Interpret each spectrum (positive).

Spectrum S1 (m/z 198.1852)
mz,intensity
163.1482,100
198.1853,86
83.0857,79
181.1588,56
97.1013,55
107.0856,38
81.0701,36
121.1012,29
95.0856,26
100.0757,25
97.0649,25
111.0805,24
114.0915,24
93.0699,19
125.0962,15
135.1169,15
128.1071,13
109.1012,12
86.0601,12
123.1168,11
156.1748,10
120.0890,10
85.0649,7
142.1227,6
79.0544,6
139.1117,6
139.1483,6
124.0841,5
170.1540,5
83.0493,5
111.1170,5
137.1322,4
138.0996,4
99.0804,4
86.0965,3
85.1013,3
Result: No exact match. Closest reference: 3-hydroxylauric acid, CCCCCCCCCC(O)CC(=O)O ([M+H-H2O]+ 199.1693), shifted by -0.9840 (+HN -O). Ion formula C12H24NO+. Likely change: O replaced by NH (such as acid to amide). tR 7.2 min.
Peaks: 198.1853 = C12H24NO+ precursor; 181.1588 = C12H21O+ (NH3 lost); 163.1482 = C12H19+ (H2O + NH3 lost); 142.1227 = C8H16NO+ (C4H8 lost); 139.1483 = C10H19+ (C2H5NO lost); 139.1117 = C9H15O+ (C3H9N lost); 137.1322 = C10H17+ (C2H7NO lost); 135.1169 = C10H15+ (C2H9NO lost); 128.1071 = C7H14NO+ (C5H10 lost); 125.0962 = C8H13O+ (C4H11N lost); 123.1168 = C9H15+ (C3H9NO lost); 121.1012 = C9H13+ (C3H11NO lost); 114.0915 = C6H12NO+ (C6H12 lost); 111.1170 = C8H15+ (C4H9NO lost); 111.0805 = C7H11O+ (C5H13N lost); 109.1012 = C8H13+ (C4H11NO lost); 107.0856 = C8H11+ (C4H13NO lost); 100.0757 = C5H10NO+ (C7H14 lost); 99.0804 = C6H11O+ (C6H13N lost); 97.1013 = C7H13+; 97.0649 = C6H9O+; 95.0856 = C7H11+; 93.0699 = C7H9+; 86.0601 = C4H8NO+; 85.1013 = C6H13+; 85.0649 = C5H9O+; 83.0857 = C6H11+; 83.0493 = C5H7O+; 81.0701 = C6H9+; 79.0544 = C6H7+

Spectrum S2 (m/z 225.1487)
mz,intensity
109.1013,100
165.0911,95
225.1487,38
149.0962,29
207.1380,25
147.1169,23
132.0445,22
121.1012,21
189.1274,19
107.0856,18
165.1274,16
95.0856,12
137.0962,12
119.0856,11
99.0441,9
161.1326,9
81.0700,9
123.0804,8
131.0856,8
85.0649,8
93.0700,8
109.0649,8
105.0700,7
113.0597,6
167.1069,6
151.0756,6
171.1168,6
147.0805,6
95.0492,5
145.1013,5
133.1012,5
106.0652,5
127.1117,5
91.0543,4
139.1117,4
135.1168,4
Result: Ion C13H21O3+, likely [M+H]+ of C13H20O3; structure open. Estimated probability 0.89. tR 7.2 min.
Peaks: 225.1487 = C13H21O3+ precursor; 207.1380 = C13H19O2+ (H2O lost); 189.1274 = C13H17O+ (2 H2O lost); 171.1168 = C13H15+ (3 H2O lost); 167.1069 = C10H15O2+ (C3H6O lost); 165.1274 = C11H17O+ (C2H4O2 lost); 165.0911 = C10H13O2+ (C3H8O lost); 161.1326 = C12H17+ (CH2O2 + H2O lost); 151.0756 = C9H11O2+ (C4H10O lost); 149.0962 = C10H13O+ (C3H8O2 lost); 147.1169 = C11H15+ (C2H6O3 lost); 147.0805 = C10H11O+ (C3H10O2 lost); 145.1013 = C11H13+ (C2H8O3 lost); 139.1117 = C9H15O+ (C4H6O2 lost); 137.0962 = C9H13O+ (C4H8O2 lost); 133.1012 = C10H13+ (C3H8O3 lost); 131.0856 = C10H11+ (C3H10O3 lost); 127.1117 = C8H15O+ (C5H6O2 lost); 123.0804 = C8H11O+; 121.1012 = C9H13+; 119.0856 = C9H11+; 113.0597 = C6H9O2+; 109.1013 = C8H13+; 109.0649 = C7H9O+; 107.0856 = C8H11+; 105.0700 = C8H9+; 99.0441 = C5H7O2+; 95.0856 = C7H11+; 95.0492 = C6H7O+; 93.0700 = C7H9+; 91.0543 = C7H7+; 85.0649 = C5H9O+; 81.0700 = C6H9+

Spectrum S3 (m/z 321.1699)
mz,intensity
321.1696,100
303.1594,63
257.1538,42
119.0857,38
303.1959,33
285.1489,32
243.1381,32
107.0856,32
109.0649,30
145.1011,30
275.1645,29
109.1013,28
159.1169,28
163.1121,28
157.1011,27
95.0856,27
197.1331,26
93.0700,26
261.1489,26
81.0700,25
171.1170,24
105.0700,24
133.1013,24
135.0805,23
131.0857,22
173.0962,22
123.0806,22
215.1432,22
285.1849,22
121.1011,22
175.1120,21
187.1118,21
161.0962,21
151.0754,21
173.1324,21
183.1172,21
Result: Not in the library, but it fragments like Burrodin (C=C1C(=O)OC2CC(C)C3C(O)CC(=O)C3(C)CC12) offset by +56.0262 = +C3H4O. Formula C18H24O5, [M+H]+. The formula is firmer than the structure. tR 7.2 min.
Peaks: 321.1696 = C18H25O5+ precursor; 303.1594 = C18H23O4+ (H2O lost); 285.1489 = C18H21O3+ (2 H2O lost); 275.1645 = C17H23O3+ (CH2O2 lost); 261.1489 = C16H21O3+ (C2H4O2 lost); 257.1538 = C17H21O2+ (CH2O2 + H2O lost); 243.1381 = C16H19O2+ (C2H6O3 lost); 215.1432 = C15H19O+; 187.1118 = C13H15O+; 183.1172 = C14H15+; 175.1120 = C12H15O+; 173.1324 = C13H17+; 173.0962 = C12H13O+; 163.1121 = C11H15O+; 161.0962 = C11H13O+; 159.1169 = C12H15+; 157.1011 = C12H13+; 151.0754 = C9H11O2+; 145.1011 = C11H13+; 135.0805 = C9H11O+; 133.1013 = C10H13+; 131.0857 = C10H11+; 123.0806 = C8H11O+; 121.1011 = C9H13+; 119.0857 = C9H11+; 109.1013 = C8H13+; 109.0649 = C7H9O+; 107.0856 = C8H11+; 105.0700 = C8H9+; 95.0856 = C7H11+; 93.0700 = C7H9+; 81.0700 = C6H9+

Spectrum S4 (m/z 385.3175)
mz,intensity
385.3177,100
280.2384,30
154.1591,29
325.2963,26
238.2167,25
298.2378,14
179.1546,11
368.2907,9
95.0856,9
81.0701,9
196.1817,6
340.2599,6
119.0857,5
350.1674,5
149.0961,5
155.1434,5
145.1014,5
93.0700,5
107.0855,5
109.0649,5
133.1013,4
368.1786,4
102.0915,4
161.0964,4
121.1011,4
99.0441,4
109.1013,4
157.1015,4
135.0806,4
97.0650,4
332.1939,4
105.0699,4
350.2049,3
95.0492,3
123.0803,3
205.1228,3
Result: Ion formula probably C20H41N4O3+. Estimated probability 0.76. tR 7.3 min.
Peaks: 385.3177 = C20H41N4O3+ precursor; 368.2907 = C20H38N3O3+ (NH3 lost); 340.2599 = C18H34N3O3+ (C2H7N lost); 325.2963 = C18H37N4O+ (C2H4O2 lost); 298.2378 = C17H32NO3+ (C3H9N3 lost); 280.2384 = C16H30N3O+; 238.2167 = C15H28NO+; 205.1228 = C13H17O2+; 196.1817 = C11H22N3+; 179.1546 = C11H19N2+; 161.0964 = C11H13O+; 157.1015 = C12H13+; 155.1434 = C10H19O+; 154.1591 = C10H20N+; 149.0961 = C10H13O+; 145.1014 = C11H13+; 135.0806 = C9H11O+; 133.1013 = C10H13+; 123.0803 = C8H11O+; 121.1011 = C9H13+; 119.0857 = C9H11+; 109.1013 = C8H13+; 109.0649 = C7H9O+; 107.0855 = C8H11+; 105.0699 = C8H9+; 102.0915 = C5H12NO+; 99.0441 = C5H7O2+; 97.0650 = C6H9O+; 95.0856 = C7H11+; 95.0492 = C6H7O+; 93.0700 = C7H9+; 81.0701 = C6H9+

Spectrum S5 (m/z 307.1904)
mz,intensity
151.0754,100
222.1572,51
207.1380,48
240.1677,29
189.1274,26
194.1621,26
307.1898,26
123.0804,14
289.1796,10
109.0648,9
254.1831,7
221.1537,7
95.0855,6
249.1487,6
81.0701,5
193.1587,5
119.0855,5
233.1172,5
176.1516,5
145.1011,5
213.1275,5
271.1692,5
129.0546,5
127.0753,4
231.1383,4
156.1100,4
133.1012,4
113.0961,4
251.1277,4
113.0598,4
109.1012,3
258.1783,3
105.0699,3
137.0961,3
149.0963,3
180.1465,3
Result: Composition C18H27O4+; not identified further. Estimated probability 1.00. tR 7.3 min.
Peaks: 307.1898 = C18H27O4+ precursor; 289.1796 = C18H25O3+ (H2O lost); 271.1692 = C18H23O2+ (2 H2O lost); 249.1487 = C15H21O3+ (C3H6O lost); 233.1172 = C14H17O3+ (C4H10O lost); 231.1383 = C15H19O2+ (C3H8O2 lost); 221.1537 = C14H21O2+ (C4H6O2 lost); 213.1275 = C15H17O+ (C3H10O3 lost); 207.1380 = C13H19O2+; 193.1587 = C13H21O+; 189.1274 = C13H17O+; 151.0754 = C9H11O2+; 145.1011 = C11H13+; 133.1012 = C10H13+; 129.0546 = C6H9O3+; 127.0753 = C7H11O2+; 123.0804 = C8H11O+; 119.0855 = C9H11+; 109.0648 = C7H9O+; 95.0855 = C7H11+; 81.0701 = C6H9+

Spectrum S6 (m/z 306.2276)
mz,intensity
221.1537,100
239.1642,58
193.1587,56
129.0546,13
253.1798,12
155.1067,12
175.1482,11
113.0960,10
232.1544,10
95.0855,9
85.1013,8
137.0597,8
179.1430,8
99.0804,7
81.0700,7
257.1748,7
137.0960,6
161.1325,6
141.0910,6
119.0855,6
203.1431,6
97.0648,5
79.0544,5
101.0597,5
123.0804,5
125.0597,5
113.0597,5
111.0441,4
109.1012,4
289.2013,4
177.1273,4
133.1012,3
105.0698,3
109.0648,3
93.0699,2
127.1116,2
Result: Composition C15H32NO5+; not identified further. Estimated probability 0.97. tR 7.3 min.
Peaks: 257.1748 = C14H25O4+ (CH7NO lost); 253.1798 = C15H25O3+ (2 H2O + NH3 lost); 239.1642 = C14H23O3+ (CH9NO2 lost); 232.1544 = C11H22NO4+ (C4H10O lost); 221.1537 = C14H21O2+ (CH11NO3 lost); 203.1431 = C14H19O+; 193.1587 = C13H21O+; 179.1430 = C12H19O+; 175.1482 = C13H19+; 161.1325 = C12H17+; 155.1067 = C9H15O2+; 141.0910 = C8H13O2+; 137.0960 = C9H13O+; 137.0597 = C8H9O2+; 129.0546 = C6H9O3+; 125.0597 = C7H9O2+; 123.0804 = C8H11O+; 119.0855 = C9H11+; 113.0960 = C7H13O+; 113.0597 = C6H9O2+; 111.0441 = C6H7O2+; 109.1012 = C8H13+; 101.0597 = C5H9O2+; 99.0804 = C6H11O+; 97.0648 = C6H9O+; 95.0855 = C7H11+; 85.1013 = C6H13+; 81.0700 = C6H9+; 79.0544 = C6H7+

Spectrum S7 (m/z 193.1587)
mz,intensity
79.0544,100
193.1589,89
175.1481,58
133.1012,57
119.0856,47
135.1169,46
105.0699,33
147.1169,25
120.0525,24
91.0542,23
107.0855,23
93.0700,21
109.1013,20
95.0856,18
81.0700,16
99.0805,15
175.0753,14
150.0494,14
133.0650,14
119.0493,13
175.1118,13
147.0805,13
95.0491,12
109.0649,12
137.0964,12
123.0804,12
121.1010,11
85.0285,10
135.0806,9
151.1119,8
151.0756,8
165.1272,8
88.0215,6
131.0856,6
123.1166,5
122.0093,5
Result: Composition C13H21O+; not identified further. Estimated probability 1.00. Co-elutes with S6, which gives this ion as a fragment: possibly formed in the source. tR 7.3 min.
Peaks: 193.1589 = C13H21O+ precursor; 175.1481 = C13H19+ (H2O lost); 165.1272 = C11H17O+ (C2H4 lost); 151.1119 = C10H15O+ (C3H6 lost); 147.1169 = C11H15+ (C2H6O lost); 137.0964 = C9H13O+ (C4H8 lost); 135.1169 = C10H15+ (C3H6O lost); 135.0806 = C9H11O+ (C4H10 lost); 133.1012 = C10H13+ (C3H8O lost); 131.0856 = C10H11+ (C3H10O lost); 123.1166 = C9H15+ (C4H6O lost); 123.0804 = C8H11O+ (C5H10 lost); 121.1010 = C9H13+ (C4H8O lost); 119.0856 = C9H11+ (C4H10O lost); 109.1013 = C8H13+ (C5H8O lost); 109.0649 = C7H9O+ (C6H12 lost); 107.0855 = C8H11+ (C5H10O lost); 105.0699 = C8H9+ (C5H12O lost); 99.0805 = C6H11O+ (C7H10 lost); 95.0856 = C7H11+ (C6H10O lost); 95.0491 = C6H7O+ (C7H14 lost); 93.0700 = C7H9+; 91.0542 = C7H7+; 81.0700 = C6H9+; 79.0544 = C6H7+

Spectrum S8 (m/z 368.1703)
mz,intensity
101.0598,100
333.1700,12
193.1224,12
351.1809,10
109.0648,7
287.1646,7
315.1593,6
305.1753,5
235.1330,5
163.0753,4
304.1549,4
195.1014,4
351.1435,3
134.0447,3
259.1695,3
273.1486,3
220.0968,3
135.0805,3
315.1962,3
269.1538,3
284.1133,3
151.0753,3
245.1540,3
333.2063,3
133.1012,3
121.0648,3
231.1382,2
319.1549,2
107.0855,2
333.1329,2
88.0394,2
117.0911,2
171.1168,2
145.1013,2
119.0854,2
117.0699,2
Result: Composition C18H26NO7+; not identified further. Estimated probability 0.97. tR 7.3 min.
Peaks: 304.1549 = C17H22NO4+ (CH2O2 + H2O lost); 235.1330 = C14H19O3+; 193.1224 = C12H17O2+; 163.0753 = C10H11O2+; 109.0648 = C7H9O+; 101.0598 = C5H9O2+

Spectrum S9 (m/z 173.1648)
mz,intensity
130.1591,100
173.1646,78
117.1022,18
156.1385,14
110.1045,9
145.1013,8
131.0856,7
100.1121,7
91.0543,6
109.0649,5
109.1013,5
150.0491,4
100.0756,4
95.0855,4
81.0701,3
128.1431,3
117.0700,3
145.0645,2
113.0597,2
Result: Ion C9H21N2O+, likely [M+H]+ of C9H20N2O; structure open. Class: Organic carbonic acids and derivatives. Estimated probability 0.94. tR 7.3 min.
Peaks: 173.1646 = C9H21N2O+ precursor; 156.1385 = C9H18NO+ (NH3 lost); 130.1591 = C8H20N+ (HNCO lost); 117.1022 = C5H13N2O+ (C4H8 lost); 109.1013 = C8H13+ (CH8N2O lost); 100.1121 = C6H14N+ (C3H7NO lost); 100.0756 = C5H10NO+ (C4H11N lost); 91.0543 = C7H7+ (C2H14N2O lost)
Structure candidates for C9H20N2O [M+H]+, most likely first: 1,1-dibutylurea, CCCCN(CCCC)C(N)=O (0.46); not listed (0.54)

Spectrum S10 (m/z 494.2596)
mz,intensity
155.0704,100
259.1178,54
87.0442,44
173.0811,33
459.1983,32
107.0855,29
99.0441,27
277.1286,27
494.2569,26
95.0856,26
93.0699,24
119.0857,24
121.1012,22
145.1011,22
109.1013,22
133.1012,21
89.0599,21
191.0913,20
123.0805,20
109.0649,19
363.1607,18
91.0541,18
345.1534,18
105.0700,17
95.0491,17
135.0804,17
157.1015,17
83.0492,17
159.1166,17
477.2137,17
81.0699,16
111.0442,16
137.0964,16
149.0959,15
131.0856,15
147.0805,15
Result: Ion C22H40NO11+, likely [M+NH4]+ of C22H36O11; structure open. Class: Carboxylic acids and derivatives. Estimated probability 0.96. tR 7.4 min.
Peaks: 494.2569 = C22H40NO11+ precursor; 345.1534 = C16H25O8+; 277.1286 = C12H21O7+; 259.1178 = C12H19O6+; 191.0913 = C8H15O5+; 173.0811 = C8H13O4+; 159.1166 = C12H15+; 157.1015 = C12H13+; 155.0704 = C8H11O3+; 149.0959 = C10H13O+; 147.0805 = C10H11O+; 145.1011 = C11H13+; 137.0964 = C9H13O+; 135.0804 = C9H11O+; 133.1012 = C10H13+; 131.0856 = C10H11+; 123.0805 = C8H11O+; 121.1012 = C9H13+; 119.0857 = C9H11+; 111.0442 = C6H7O2+; 109.1013 = C8H13+; 109.0649 = C7H9O+; 107.0855 = C8H11+; 105.0700 = C8H9+; 99.0441 = C5H7O2+; 95.0856 = C7H11+; 95.0491 = C6H7O+; 93.0699 = C7H9+; 91.0541 = C7H7+; 89.0599 = C4H9O2+; 87.0442 = C4H7O2+; 83.0492 = C5H7O+; 81.0699 = C6H9+
Structure candidates for C22H36O11 [M+NH4]+, most likely first: CCOC(=O)CC(C)OC(=O)CC(C)OC(=O)CC(C)OC(=O)CC(C)OC(=O)CC(C)O (in silico) (0.13); not listed (0.87)

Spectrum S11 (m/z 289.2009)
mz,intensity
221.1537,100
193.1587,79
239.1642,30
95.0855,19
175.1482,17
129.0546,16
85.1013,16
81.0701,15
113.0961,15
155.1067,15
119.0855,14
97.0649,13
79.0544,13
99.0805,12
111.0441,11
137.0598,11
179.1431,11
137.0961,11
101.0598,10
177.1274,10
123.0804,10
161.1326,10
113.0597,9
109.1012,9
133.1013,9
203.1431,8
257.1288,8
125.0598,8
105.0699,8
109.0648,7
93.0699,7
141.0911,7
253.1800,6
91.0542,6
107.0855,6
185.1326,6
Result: Ion C15H29O5+, likely [M+H]+ of C15H28O5; structure open. Estimated probability 1.00. tR 7.4 min.
Peaks: 253.1800 = C15H25O3+ (2 H2O lost); 239.1642 = C14H23O3+ (CH6O2 lost); 221.1537 = C14H21O2+ (CH8O3 lost); 203.1431 = C14H19O+ (CH10O4 lost); 193.1587 = C13H21O+ (C2H8O4 lost); 185.1326 = C14H17+; 179.1431 = C12H19O+; 177.1274 = C12H17O+; 175.1482 = C13H19+; 161.1326 = C12H17+; 155.1067 = C9H15O2+; 141.0911 = C8H13O2+; 137.0961 = C9H13O+; 137.0598 = C8H9O2+; 133.1013 = C10H13+; 129.0546 = C6H9O3+; 125.0598 = C7H9O2+; 123.0804 = C8H11O+; 119.0855 = C9H11+; 113.0961 = C7H13O+; 113.0597 = C6H9O2+; 111.0441 = C6H7O2+; 109.1012 = C8H13+; 109.0648 = C7H9O+; 107.0855 = C8H11+; 105.0699 = C8H9+; 101.0598 = C5H9O2+; 99.0805 = C6H11O+; 97.0649 = C6H9O+; 95.0855 = C7H11+; 93.0699 = C7H9+; 91.0542 = C7H7+; 85.1013 = C6H13+; 81.0701 = C6H9+; 79.0544 = C6H7+

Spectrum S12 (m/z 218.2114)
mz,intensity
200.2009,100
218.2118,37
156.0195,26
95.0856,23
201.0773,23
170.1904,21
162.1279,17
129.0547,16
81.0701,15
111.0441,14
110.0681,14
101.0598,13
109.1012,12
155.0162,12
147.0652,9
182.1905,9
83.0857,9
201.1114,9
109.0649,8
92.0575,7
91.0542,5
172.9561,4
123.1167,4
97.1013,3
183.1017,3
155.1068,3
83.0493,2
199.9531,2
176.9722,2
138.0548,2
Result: Composition C12H28NO2+; not identified further. Estimated probability 0.90. tR 7.4 min.
Peaks: 218.2118 = C12H28NO2+ precursor; 200.2009 = C12H26NO+ (H2O lost); 182.1905 = C12H24N+ (2 H2O lost); 170.1904 = C11H24N+ (CH4O2 lost); 109.1012 = C8H13+; 101.0598 = C5H9O2+; 95.0856 = C7H11+; 83.0857 = C6H11+; 81.0701 = C6H9+

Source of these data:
Source given for the study: environmental samples
MS platform: Q Exactive
Study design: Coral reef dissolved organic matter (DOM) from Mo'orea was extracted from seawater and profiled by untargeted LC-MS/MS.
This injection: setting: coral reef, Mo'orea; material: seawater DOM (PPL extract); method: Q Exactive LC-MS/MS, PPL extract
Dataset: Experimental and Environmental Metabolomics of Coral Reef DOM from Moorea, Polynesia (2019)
